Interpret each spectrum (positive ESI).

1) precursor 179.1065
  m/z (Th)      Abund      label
   81.0705       1100    C6H9+
   91.0547       2149    C7H7+
   95.0496       1150   C6H7O+
  105.0702       3369    C8H9+
  121.0650       1369   C8H9O+
  123.0442       3020  C7H7O2+
  133.1012       2700  C10H13+
  151.0753       1350 C9H11O2+
  161.0960       9999 C11H13O+
  179.1065       8110 precursor
What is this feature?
Likely formula C11H14O2 ([M+H]+, ion C11H15O2+). Collision energy 27.5.

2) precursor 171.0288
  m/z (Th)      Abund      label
   72.0452       1120
   79.0185        840
   81.0342       7450   C5H5O+
  107.0132       7987
  109.0288       9999  C6H5O2+
  125.0235       5688  C6H5O3+
  127.0391       8217  C6H7O3+
  135.0076        940
  153.0182       8310  C7H5O4+
  171.0288       2539 precursor
Best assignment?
Level 2: Gallic acid | C7H6O5 | [M+H]+ | Oc1cc(C(=O)O)cc(O)c1O. Compound class: Benzenoids > Benzene and substituted derivatives. Collision energy 27.5.

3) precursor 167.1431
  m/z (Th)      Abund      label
   67.0551       3489    C5H7+
   71.0499       3547   C4H7O+
   79.0550       3416    C6H7+
   81.0706       4305    C6H9+
   93.0705       4964    C7H9+
   95.0861       9999   C7H11+
  107.0860       5078   C8H11+
  109.1016       2437   C8H13+
  121.1014       2569   C9H13+
  123.0443       4044
What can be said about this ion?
Likely formula C11H18O ([M+H]+, ion C11H19O+). Collision energy 27.5.
Candidates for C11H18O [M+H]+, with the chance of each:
2-(4-methylcyclohex-3-en-1-yl)but-3-en-2-ol, C=CC(C)(O)C1CC=C(C)CC1 25%
Nopol, CC1(C)C2CC=C(CCO)C1C2 5%
not listed 70%

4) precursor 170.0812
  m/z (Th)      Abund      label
  109.0288        270
  114.0552        780
  119.0192        440
  124.0759        650 C7H10NO+
  134.0601       7201  C8H8NO+
  135.0635        270
  142.0499        760
  152.0706       9999 C8H10NO2+
  153.0742        400
  170.0811       1180 precursor
Which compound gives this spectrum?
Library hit: pyridoxine; C8H11NO3; [M+H]+; Cc1ncc(CO)c(CO)c1O. Belongs to Organoheterocyclic compounds > Pyridines and derivatives. Collision energy 27.5.

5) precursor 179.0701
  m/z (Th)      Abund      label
   67.0550        990    C5H7+
   91.0548       2890    C7H7+
   95.0497       1860   C6H7O+
  105.0703       1379    C8H9+
  119.0494       2450   C8H7O+
  123.0443       9999  C7H7O2+
  123.0805        980  C8H11O+
  147.0440       2240  C9H7O2+
  151.0753       4780 C9H11O2+
  179.0703       5800 precursor
Which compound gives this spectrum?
Likely formula C10H10O3 ([M+H]+, ion C10H11O3+). Collision energy 27.5.

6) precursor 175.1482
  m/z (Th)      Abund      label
   55.0552        790    C4H7+
   69.0707       1689    C5H9+
   81.0706       1620    C6H9+
   91.0548       1899    C7H7+
  105.0704       3278    C8H9+
  107.0860        820   C8H11+
  119.0858       9550   C9H11+
  133.1013       9901  C10H13+
  147.1168       1200  C11H15+
  175.1482       9999 precursor
Best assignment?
Ion formula C13H19+; adduct and structure open. Collision energy 27.5.
Candidates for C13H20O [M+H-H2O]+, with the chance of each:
2,5,5-trimethyl-1,3,6,7-tetrahydronaphthalen-2-ol, CC1(O)CC=C2C(=CCCC2(C)C)C1 12%
CC1=CC2=CC(O)CC(C)(C)C2CC1 (in silico) 3%
not listed 85%

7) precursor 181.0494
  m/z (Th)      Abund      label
   65.0394       3720    C5H5+
   67.0550       1390    C5H7+
   82.0420       1710
   85.0290       1949  C4H5O2+
   98.9758       3491
  110.0366       1600 C6H6O2+•
  116.9861       2340
  142.0260       1040 C6H6O4+•
  171.0652       1410
  181.0495       9999 precursor
Identity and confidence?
Ion formula C9H9O4+; adduct and structure open. Collision energy 27.5.

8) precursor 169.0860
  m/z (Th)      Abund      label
   68.9979       1680   C3HO2+
   79.0549       1990    C6H7+
   81.0705       3530    C6H9+
   95.0860       4270   C7H11+
  109.0288       4450  C6H5O2+
  109.0652       1660   C7H9O+
  123.0806       5678  C8H11O+
  127.0391       9999  C6H7O3+
  151.0753       2829 C9H11O2+
  169.0864       5869 precursor
Identity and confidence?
Likely formula C9H12O3 ([M+H]+, ion C9H13O3+). Collision energy 27.5.

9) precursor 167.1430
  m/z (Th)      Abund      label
   67.0550       3540    C5H7+
   71.0499       3734   C4H7O+
   78.0471       3442   C6H6+•
   79.0549       4007    C6H7+
   81.0705       4802    C6H9+
   93.0704       5132    C7H9+
   95.0860       9999   C7H11+
  107.0859       5289   C8H11+
  121.1014       3832   C9H13+
  123.0443       6400
What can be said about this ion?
Likely formula C11H18O ([M+H]+, ion C11H19O+). Collision energy 27.5.
Candidates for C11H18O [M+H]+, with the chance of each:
2-(4-methylcyclohex-3-en-1-yl)but-3-en-2-ol, C=CC(C)(O)C1CC=C(C)CC1 25%
Nopol, CC1(C)C2CC=C(CCO)C1C2 5%
not listed 70%

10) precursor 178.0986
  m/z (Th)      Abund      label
   91.0548       1949    C7H7+
  105.0703       1500    C8H9+
  107.0495       9999   C7H7O+
  123.0443       1200  C7H7O2+
  133.1013       1369  C10H13+
  135.0805       1610  C9H11O+
  147.0805       1830 C10H11O+
  151.0753       1090 C9H11O2+
  163.0754       5961 C10H11O2+
  178.0988       3669 precursor
What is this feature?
Precursor ion composition C11H14O2+; no structure assigned. Collision energy 27.5.

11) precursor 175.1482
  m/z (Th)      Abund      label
   81.0705       8207    C6H9+
   91.0548       3010    C7H7+
   93.0704       1460    C7H9+
   95.0860       3181   C7H11+
  105.0703       7612    C8H9+
  107.0859       2320   C8H11+
  119.0857       8979   C9H11+
  133.1012       8178  C10H13+
  147.1169       1390  C11H15+
  175.1482       9999 precursor
Best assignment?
Ion formula C13H19+; adduct and structure open. Collision energy 27.5.

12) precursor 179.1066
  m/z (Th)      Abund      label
   91.0547       2561    C7H7+
  121.0650       2159   C8H9O+
  136.0519       2430 C8H8O2+•
  138.0675       1590 C8H10O2+•
  147.0804       1880 C10H11O+
  148.0883       1120 C10H12O+•
  149.0597       3191  C9H9O2+
  151.0753       9999 C9H11O2+
  164.0832       7348 C10H12O2+•
  179.1065       2780 precursor
Which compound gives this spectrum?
Likely formula C11H14O2 ([M+H]+, ion C11H15O2+). Class: Benzene and substituted derivatives. Collision energy 27.5.
Candidates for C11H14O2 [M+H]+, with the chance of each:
Methyl isoeugenol, CC=Cc1ccc(OC)c(OC)c1 46%
not listed 54%

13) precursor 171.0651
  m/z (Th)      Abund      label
   65.0394        870    C5H5+
   68.0265        380
   68.9979        240
   79.0185        540
   83.0497       1090   C5H7O+
   93.0339        340   C6H5O+
  111.0443       9999  C6H7O2+
  112.0476        270
  139.0388       2320  C7H7O3+
  171.0653       1130 precursor
Which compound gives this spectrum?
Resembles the [M+H-H2O]+ spectrum of 3,4-Dihydroxymandelic acid (O=C(O)C(O)c1ccc(O)c(O)c1, m/z 167.0339); the precursor differs by +H4. That gives C8H11O4+. Suggests four more hydrogens. The formula is firmer than the structure. Collision energy 27.5.

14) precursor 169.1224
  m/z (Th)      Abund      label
   79.0549        230
   81.0705        720    C6H9+
   95.0496        270
   95.0860        270
  109.0652       9999   C7H9O+
  109.1014        280
  110.0685        390
  111.0808        310
  123.1169        210
  151.1118        310
Best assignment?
Likely formula C10H16O2 ([M+H]+, ion C10H17O2+). Collision energy 27.5.
Candidates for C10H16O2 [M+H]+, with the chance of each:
diosphenol, CC1=C(O)C(=O)C(C(C)C)CC1 10%
Geranic acid, CC(C)=CCCC(C)=CC(=O)O 5%
Massoia lactone, CCCCCC1CC=CC(=O)O1 4%
not listed 81%

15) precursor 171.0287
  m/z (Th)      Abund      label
   79.0185        940
   81.0341       7577   C5H5O+
  107.0131       8710
  109.0287       9999  C6H5O2+
  125.0235       6030  C6H5O3+
  127.0391       8119  C6H7O3+
  135.0077        950
  153.0182       8759  C7H5O4+
  156.0933       1490
  171.0289       2571 precursor
What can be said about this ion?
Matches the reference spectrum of Gallic acid. Formula C7H6O5, ion [M+H]+, structure O=C(O)c1cc(O)c(O)c(O)c1. (Benzenoids / Benzene and substituted derivatives). Collision energy 27.5.

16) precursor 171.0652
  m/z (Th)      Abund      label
   65.0394       3239    C5H5+
   68.9979        990   C3HO2+
   81.0342        530   C5H5O+
   83.0498       1300   C5H7O+
   93.0340       1350   C6H5O+
  111.0444       9330  C6H7O2+
  121.0399        990
  139.0389       9999  C7H7O3+
  140.0423        390
  171.0656        430 precursor
Which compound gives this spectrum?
Likely formula C8H10O4 ([M+H]+, ion C8H11O4+). Collision energy 27.5.

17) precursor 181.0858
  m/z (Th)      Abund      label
   56.9657        590
   65.0394        470    C5H5+
   91.0548        840    C7H7+
   94.0417        630
   98.9758       6308
  116.9862       3720
  122.0364       1540 C7H6O2+•
  134.9965       1460
  137.0597       9999  C8H9O2+
  138.0630        470
Annotation?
Ion formula C10H13O3+; adduct and structure open. Class: Phenols. Collision energy 27.5.
Candidates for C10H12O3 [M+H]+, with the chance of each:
COc1cc(CCC=O)ccc1O 44%
not listed 56%

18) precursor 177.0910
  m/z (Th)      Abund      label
   91.0548        810    C7H7+
  106.0417        480  C7H6O+•
  115.0544        430    C9H7+
  117.0338        580   C8H5O+
  117.0701       1429    C9H9+
  134.0728        420 C9H10O+•
  145.0283        640
  149.0597        590  C9H9O2+
  162.0676       1520 C10H10O2+•
  177.0910       9999 precursor
What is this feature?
Ion formula C11H13O2+; adduct and structure open. Collision energy 27.5.

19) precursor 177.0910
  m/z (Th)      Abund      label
   91.0548        600    C7H7+
  106.0418        390  C7H6O+•
  115.0545        450    C9H7+
  116.0624        390   C9H8+•
  117.0702       1269    C9H9+
  121.0650        350   C8H9O+
  133.0649        390   C9H9O+
  134.0728        400 C9H10O+•
  162.0676       1440 C10H10O2+•
  177.0910       9999 precursor
Which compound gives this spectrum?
Ion formula C11H13O2+; adduct and structure open. Collision energy 27.5.

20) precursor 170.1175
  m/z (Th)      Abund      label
   57.0707        240
   86.0970       9999  C5H12N+
   87.1002        270
  128.1070       1920 C7H14NO+
  170.1176        300 precursor
Annotation?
Ion formula C9H16NO2+; adduct and structure open. Collision energy 27.5.
Candidates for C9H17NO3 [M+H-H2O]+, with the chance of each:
3-[acetyl(butyl)amino]propanoic acid, CCCCN(CCC(=O)O)C(C)=O 10%
not listed 90%

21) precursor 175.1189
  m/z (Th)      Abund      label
   60.0565       3230
   70.0659       9999   C4H8N+
   72.0815        410  C4H10N+
  112.0873        410 C5H10N3+
  116.0709       2290 C5H10NO2+ (*CCCC(N)C(=O)O)
  130.0975       1010 C5H12N3O+
  158.0923        490 C6H12N3O2+
  175.1190       1490 precursor
What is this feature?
Neutral formula C6H14N4O2 ([M+H]+); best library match Arginine, SMILES N=C(N)NCCCC(N)C(=O)O. Compound class: Carboxylic acids and derivatives. Collision energy 27.5.

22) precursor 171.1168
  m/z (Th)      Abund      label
  128.0622       1030  C10H8+•
  129.0701        570   C10H9+
  139.0391        240
  141.0699       2370   C11H9+
  142.0782        580
  143.0856       1960  C11H11+
  155.0856        710  C12H11+
  156.0934       9999 C12H12+•
  157.0968        630
  171.1169       5380 precursor
What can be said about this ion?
Ion formula C13H15+; adduct and structure open. Collision energy 27.5.

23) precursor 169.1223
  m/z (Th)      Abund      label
   67.0550       3029    C5H7+
   71.0499       4431   C4H7O+
   79.0549       1910    C6H7+
   81.0705       9999    C6H9+
  107.0860       2510   C8H11+
  109.1015       3359   C8H13+
  123.1170       6108   C9H15+
  127.0392       2619
  141.0546       2140
  155.0338       3830
Identity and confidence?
Ion formula C10H17O2+; adduct and structure open. Collision energy 27.5.

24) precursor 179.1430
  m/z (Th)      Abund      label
   55.0551       3479    C4H7+
   67.0550       9999    C5H7+
   79.0549       7309    C6H7+
   81.0705       9057    C6H9+
   83.0498       3650   C5H7O+
   91.0548       6098    C7H7+
   93.0704       4499    C7H9+
   95.0860       7460   C7H11+
   97.0652       3459   C6H9O+
  179.1430       5888 precursor
What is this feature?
Ion formula C12H19O+; adduct and structure open. Collision energy 27.5.

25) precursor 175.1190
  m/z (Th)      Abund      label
   60.0565       3510
   70.0659       9999   C4H8N+
   71.0692        200
   72.0815        390  C4H10N+
  112.0873        400 C5H10N3+
  116.0709       2710 C5H10NO2+ (*CCCC(N)C(=O)O)
  130.0976       1150 C5H12N3O+
  158.0926        660 C6H12N3O2+
  175.1190       1870 precursor
What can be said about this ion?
[M+H]+ of Arginine (C6H14N4O2); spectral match. N=C(N)NCCCC(N)C(=O)O. Belongs to Organic acids and derivatives / Carboxylic acids and derivatives. Collision energy 27.5.

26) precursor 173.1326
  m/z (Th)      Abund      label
   81.0706        920    C6H9+
   91.0548       1350    C7H7+
  105.0703       1250    C8H9+
  119.0858       1450   C9H11+
  129.0700       1100   C10H9+
  131.0857       8451  C10H11+
  143.0856       2290  C11H11+
  145.1013       3230  C11H13+
  158.1091       3420 C12H14+•
  173.1326       9999 precursor
Best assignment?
Ion formula C13H17+; adduct and structure open. Collision energy 27.5.

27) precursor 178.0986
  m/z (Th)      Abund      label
   79.0549        790    C6H7+
   91.0548       1379    C7H7+
  103.0547        700    C8H7+
  105.0703       1170    C8H9+
  107.0495       9999   C7H7O+
  115.0546        950    C9H7+
  135.0806       1280  C9H11O+
  147.0804       2080 C10H11O+
  163.0754       6362 C10H11O2+
  178.0988       3999 precursor
What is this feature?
Precursor ion composition C11H14O2+; no structure assigned. Collision energy 27.5.

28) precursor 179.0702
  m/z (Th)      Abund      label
   67.0550       1010
   91.0548       2140    C7H7+
   95.0497       1789   C6H7O+
  105.0702       1140    C8H9+
  119.0494       1960   C8H7O+
  123.0443       9999  C7H7O2+
  123.0805       1000
  147.0439       1650  C9H7O2+
  151.0754       4670 C9H11O2+
  179.0703       5532 precursor
What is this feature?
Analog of 2-methoxycinnamaldehyde (COc1ccccc1C=CC=O); mass difference +15.9949, +O. That gives C10H10O3 ([M+H]+). Treat the relationship as a lead only. Collision energy 27.5.

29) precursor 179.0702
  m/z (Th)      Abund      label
   65.0394        840    C5H5+
   67.0551        700    C5H7+
   91.0548       9999    C7H7+
  105.0703        910    C8H9+
  119.0494       7480   C8H7O+
  123.0443        830  C7H7O2+
  123.0806        950  C8H11O+
  147.0440       3759  C9H7O2+
  151.0753       1739 C9H11O2+
  179.0704       2060 precursor
Best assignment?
Ion formula C10H11O3+; adduct and structure open. Collision energy 27.5.
Candidates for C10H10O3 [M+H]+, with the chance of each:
Coniferyl aldehyde, COc1cc(C=CC=O)ccc1O 6%
CC=CC1=CC(=O)C(OC)=CC1=O (in silico) 5%
not listed 89%

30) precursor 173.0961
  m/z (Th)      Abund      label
   55.0556       1560
   83.0497       1460   C5H7O+
  105.0703       2040    C8H9+
  111.0443       1650
  129.0699       1170   C10H9+
  130.0778       7231 C10H10+•
  145.1011       4851  C11H13+
  155.0853       1639  C12H11+
  158.0725       9999 C11H10O+•
  173.0958       9999 precursor
Annotation?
Ion formula C12H13O+; adduct and structure open. Collision energy 27.5.

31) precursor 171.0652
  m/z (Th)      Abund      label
   65.0394       2959    C5H5+
   68.9979        920
   81.0342        480   C5H5O+
   83.0498       1310   C5H7O+
   93.0340       1310   C6H5O+
  111.0444       9120  C6H7O2+
  121.0399        920
  139.0390       9999  C7H7O3+
  140.0423        410
  171.0652        450 precursor
What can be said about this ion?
Level 3: related to the [M+H]+ ion of 2,6-Dimethoxy-4-methylphenol, COc1cc(C)cc(OC)c1O, with +O -CH2 (+1.9793 Da). Ion C8H11O4+, neutral C8H10O4. Collision energy 27.5.

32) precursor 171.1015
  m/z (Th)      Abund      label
   55.0551       9999    C4H7+
   69.0706        980    C5H9+
   72.0452       2409
   79.0549       1620    C6H7+
   81.0704       1369    C6H9+
   83.0861       3689   C6H11+
   89.0715       1850
   97.1016       3589   C7H13+
  107.0859        860   C8H11+
  125.0963        850  C8H13O+
What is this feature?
Ion formula C9H15O3+; adduct and structure open. Class: Lactones. Collision energy 27.5.

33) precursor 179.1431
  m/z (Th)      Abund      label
   81.0706       8588    C6H9+
   91.0548       5351    C7H7+
   93.0705       5849    C7H9+
   95.0861       7841   C7H11+
  105.0703       8280    C8H9+
  119.0858       6757   C9H11+
  133.1013       6020  C10H13+
  135.1169       4450  C10H15+
  161.1326       8217  C12H17+
  179.1431       9999 precursor
Identity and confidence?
Ion formula C12H19O+; adduct and structure open. Collision energy 27.5.
Candidates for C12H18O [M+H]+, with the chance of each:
2-(cyclohexen-1-yl)cyclohexan-1-one, O=C1CCCCC1C1=CCCCC1 11%
not listed 89%

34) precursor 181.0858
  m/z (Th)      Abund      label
   91.0547       2749    C7H7+
   93.0704       2661    C7H9+
   98.9758       3300
  103.0546       2729    C8H7+
  107.0495       1990   C7H7O+
  116.9862       2390
  121.0650       6337   C8H9O+
  149.0597       5629  C9H9O2+
  153.0546       9999  C8H9O3+
  181.0858       3220 precursor
What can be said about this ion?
Ion formula C10H13O3+; adduct and structure open. Collision energy 27.5.

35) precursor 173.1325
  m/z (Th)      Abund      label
   91.0547       1130    C7H7+
  105.0703       1190    C8H9+
  119.0858       1479   C9H11+
  129.0699       1010   C10H9+
  131.0856       8119  C10H11+
  143.0855       2300  C11H11+
  144.0935        930 C11H12+•
  145.1012       3029  C11H13+
  158.1091       3359 C12H14+•
  173.1325       9999 precursor
Which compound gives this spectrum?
Ion formula C13H17+; adduct and structure open. Collision energy 27.5.

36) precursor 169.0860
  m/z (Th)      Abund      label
   55.0551        140    C4H7+
   67.0551        780    C5H7+
   83.0134        190  C4H3O2+
   93.0705        170    C7H9+
   95.0861       1629   C7H11+
   99.0447        150  C5H7O2+
  105.0704        190    C8H9+
  123.0807        560  C8H11O+
  154.0625        610 C8H10O3+•
  169.0860       9999 precursor
Which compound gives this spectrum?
Likely formula C9H12O3 ([M+H]+, ion C9H13O3+). Class: Pyrans. Collision energy 27.5.
Candidates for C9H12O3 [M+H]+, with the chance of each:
CCc1oc(=O)c(C)c(O)c1C 18%
Germicidin D, Cc1c(O)cc(C(C)C)oc1=O 4%
not listed 78%

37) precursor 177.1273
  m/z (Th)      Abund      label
   79.0549       3191    C6H7+
   81.0706       3440    C6H9+
   91.0548       3701    C7H7+
   93.0704       4709    C7H9+
  107.0859       2340   C8H11+
  117.0702       2320    C9H9+
  131.0857       2661  C10H11+
  133.1013       2810  C10H13+
  159.1169       4419  C12H15+
  177.1273       9999 precursor
Identity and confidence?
Ion formula C12H17O+; adduct and structure open. Collision energy 27.5.

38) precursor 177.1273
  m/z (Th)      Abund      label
   67.0550       2270    C5H7+
   79.0549       3100    C6H7+
   81.0705       3291    C6H9+
   91.0547       3459    C7H7+
   93.0704       4599    C7H9+
  117.0701       2240    C9H9+
  131.0856       2610  C10H11+
  133.1012       3230  C10H13+
  159.1168       3940  C12H15+
  177.1273       9999 precursor
Identity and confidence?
Ion formula C12H17O+; adduct and structure open. Collision energy 27.5.

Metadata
Source given for the study: Callistemon rigidus
Acquired on: Q Exactive
Data set: Reference metabolome of Callistemon rigidus, several tissues, redundant spectra removed
